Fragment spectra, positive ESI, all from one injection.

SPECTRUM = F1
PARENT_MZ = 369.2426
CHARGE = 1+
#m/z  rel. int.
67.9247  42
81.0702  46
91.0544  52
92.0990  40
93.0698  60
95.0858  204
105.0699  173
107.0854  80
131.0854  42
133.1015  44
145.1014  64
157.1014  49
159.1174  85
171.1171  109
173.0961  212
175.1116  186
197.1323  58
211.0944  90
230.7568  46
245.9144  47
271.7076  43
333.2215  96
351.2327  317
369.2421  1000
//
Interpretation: Ion formula C24H33O3+; adduct and structure open. Likely class: Steroids and steroid derivatives. tR 4.8 min.
Annotated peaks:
- 81.0702 C6H9+
- 91.0544 C7H7+
- 93.0698 C7H9+
- 95.0858 C7H11+
- 105.0699 C8H9+
- 107.0854 C8H11+
- 131.0854 C10H11+
- 133.1015 C10H13+
- 145.1014 C11H13+
- 157.1014 C12H13+
- 159.1174 C12H15+
- 171.1171 C13H15+
- 173.0961 C12H13O+
- 175.1116 C12H15O+
- 197.1323 C15H17+
- 333.2215 C24H29O+
- 351.2327 C24H31O2+
- 369.2421 C24H33O3+ (precursor)

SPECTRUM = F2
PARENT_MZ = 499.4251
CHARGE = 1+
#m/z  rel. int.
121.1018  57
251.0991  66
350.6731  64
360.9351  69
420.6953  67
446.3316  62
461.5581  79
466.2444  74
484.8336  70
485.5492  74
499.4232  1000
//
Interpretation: No confident match or formula. tR 5.0 min.

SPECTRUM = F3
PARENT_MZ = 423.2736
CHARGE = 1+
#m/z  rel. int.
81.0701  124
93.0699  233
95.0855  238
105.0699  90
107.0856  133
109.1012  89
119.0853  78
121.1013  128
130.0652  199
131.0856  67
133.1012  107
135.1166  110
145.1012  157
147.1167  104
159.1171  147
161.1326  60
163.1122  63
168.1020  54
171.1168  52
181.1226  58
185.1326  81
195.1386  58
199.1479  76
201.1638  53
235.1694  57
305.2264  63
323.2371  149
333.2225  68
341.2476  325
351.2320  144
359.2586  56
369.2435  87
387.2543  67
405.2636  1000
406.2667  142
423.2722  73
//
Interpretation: C24H39O6+; most likely C24H38O6 as [M+H]+. No structure assigned. tR 4.9 min.
Annotated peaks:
- 81.0701 C6H9+
- 93.0699 C7H9+
- 95.0855 C7H11+
- 105.0699 C8H9+
- 107.0856 C8H11+
- 109.1012 C8H13+
- 119.0853 C9H11+
- 121.1013 C9H13+
- 131.0856 C10H11+
- 133.1012 C10H13+
- 135.1166 C10H15+
- 145.1012 C11H13+
- 147.1167 C11H15+
- 159.1171 C12H15+
- 161.1326 C12H17+
- 163.1122 C11H15O+
- 171.1168 C13H15+
- 181.1226 C11H17O2+
- 185.1326 C14H17+
- 195.1386 C12H19O2+
- 199.1479 C15H19+
- 201.1638 C15H21+
- 235.1694 C15H23O2+
- 305.2264 C23H29+
- 323.2371 C23H31O+
- 333.2225 C24H29O+
- 341.2476 C23H33O2+
- 351.2320 C24H31O2+
- 359.2586 C23H35O3+
- 369.2435 C24H33O3+
- 387.2543 C24H35O4+
- 405.2636 C24H37O5+
- 423.2722 C24H39O6+ (precursor)

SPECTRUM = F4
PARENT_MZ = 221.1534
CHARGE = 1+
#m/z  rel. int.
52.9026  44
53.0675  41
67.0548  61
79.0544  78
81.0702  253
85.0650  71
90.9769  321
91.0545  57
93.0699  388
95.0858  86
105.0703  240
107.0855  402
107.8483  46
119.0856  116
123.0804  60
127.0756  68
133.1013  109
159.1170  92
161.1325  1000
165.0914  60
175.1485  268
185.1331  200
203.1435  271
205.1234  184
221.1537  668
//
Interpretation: Ion formula C14H21O2+; adduct and structure open. tR 5.0 min.
Annotated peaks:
- 67.0548 C5H7+
- 79.0544 C6H7+
- 81.0702 C6H9+
- 85.0650 C5H9O+
- 91.0545 C7H7+
- 93.0699 C7H9+
- 95.0858 C7H11+
- 105.0703 C8H9+
- 107.0855 C8H11+
- 119.0856 C9H11+
- 123.0804 C8H11O+
- 127.0756 C7H11O2+
- 133.1013 C10H13+
- 159.1170 C12H15+
- 161.1325 C12H17+
- 165.0914 C10H13O2+
- 175.1485 C13H19+
- 185.1331 C14H17+
- 203.1435 C14H19O+
- 205.1234 C13H17O2+
- 221.1537 C14H21O2+ (precursor)

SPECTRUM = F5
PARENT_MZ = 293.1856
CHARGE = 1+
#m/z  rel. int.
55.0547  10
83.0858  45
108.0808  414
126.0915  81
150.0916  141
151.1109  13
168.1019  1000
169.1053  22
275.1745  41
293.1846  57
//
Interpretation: Ion formula C16H25N2O3+; adduct and structure open. tR 4.9 min.
Annotated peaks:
- 83.0858 C6H11+
- 108.0808 C7H10N+
- 126.0915 C7H12NO+
- 150.0916 C9H12NO+
- 168.1019 C9H14NO2+
- 275.1745 C16H23N2O2+
- 293.1846 C16H25N2O3+ (precursor)

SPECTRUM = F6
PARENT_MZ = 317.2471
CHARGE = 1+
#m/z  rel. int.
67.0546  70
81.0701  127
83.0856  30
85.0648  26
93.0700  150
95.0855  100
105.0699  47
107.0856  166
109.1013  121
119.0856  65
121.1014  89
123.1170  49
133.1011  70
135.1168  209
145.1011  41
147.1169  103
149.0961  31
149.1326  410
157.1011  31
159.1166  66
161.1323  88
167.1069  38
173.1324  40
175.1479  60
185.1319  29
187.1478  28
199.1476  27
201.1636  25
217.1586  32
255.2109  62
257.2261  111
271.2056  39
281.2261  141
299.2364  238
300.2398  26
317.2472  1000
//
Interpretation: Ion formula C21H33O2+; adduct and structure open. tR 4.9 min.
Annotated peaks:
- 67.0546 C5H7+
- 81.0701 C6H9+
- 83.0856 C6H11+
- 85.0648 C5H9O+
- 93.0700 C7H9+
- 95.0855 C7H11+
- 105.0699 C8H9+
- 107.0856 C8H11+
- 109.1013 C8H13+
- 119.0856 C9H11+
- 121.1014 C9H13+
- 123.1170 C9H15+
- 133.1011 C10H13+
- 135.1168 C10H15+
- 145.1011 C11H13+
- 147.1169 C11H15+
- 149.0961 C10H13O+
- 149.1326 C11H17+
- 157.1011 C12H13+
- 159.1166 C12H15+
- 161.1323 C12H17+
- 167.1069 C10H15O2+
- 173.1324 C13H17+
- 175.1479 C13H19+
- 185.1319 C14H17+
- 187.1478 C14H19+
- 199.1476 C15H19+
- 201.1636 C15H21+
- 217.1586 C15H21O+
- 255.2109 C19H27+
- 257.2261 C19H29+
- 271.2056 C19H27O+
- 281.2261 C21H29+
- 299.2364 C21H31O+
- 317.2472 C21H33O2+ (precursor)

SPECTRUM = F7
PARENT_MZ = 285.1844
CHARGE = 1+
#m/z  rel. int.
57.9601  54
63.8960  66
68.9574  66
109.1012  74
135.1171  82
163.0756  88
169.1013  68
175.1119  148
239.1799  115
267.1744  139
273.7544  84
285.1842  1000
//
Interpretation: Ion formula C19H25O2+; adduct and structure open. tR 4.9 min.
Annotated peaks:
- 109.1012 C8H13+
- 135.1171 C10H15+
- 163.0756 C10H11O2+
- 169.1013 C13H13+
- 175.1119 C12H15O+
- 239.1799 C18H23+
- 267.1744 C19H23O+
- 285.1842 C19H25O2+ (precursor)

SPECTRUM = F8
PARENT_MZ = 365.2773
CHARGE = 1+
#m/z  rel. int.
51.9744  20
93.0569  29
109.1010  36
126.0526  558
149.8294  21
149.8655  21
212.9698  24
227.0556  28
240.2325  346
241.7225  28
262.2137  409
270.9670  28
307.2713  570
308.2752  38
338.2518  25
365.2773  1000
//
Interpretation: Lauramidopropyl betaine, CCCCCCCCCCCC(=O)NCCC[N+](C)(C)CC(=O)[O-] or a close isomer (C19H38N2O3, [M+Na]+). Likely class: Carboxylic acids and derivatives. tR 4.9 min.
Possible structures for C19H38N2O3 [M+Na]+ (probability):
- Lauramidopropyl betaine, CCCCCCCCCCCC(=O)NCCC[N+](C)(C)CC(=O)[O-]: 93%
- something else: 7%
Annotated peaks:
- 109.1010 C8H13+
- 126.0526 C4H9NNaO2+
- 240.2325 C15H30NO+
- 262.2137 C15H29NNaO+
- 307.2713 C17H36N2NaO+
- 365.2773 C19H38N2NaO3+ (precursor)

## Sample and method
Species: Rattus norvegicus
Mass spectrometer: Q Exactive
Preparation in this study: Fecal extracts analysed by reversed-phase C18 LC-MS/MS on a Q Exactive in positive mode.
This injection: setting: normal light-dark cycle; material: feces; treatment: control diet
Title: ONR Primary - Rat - fecal
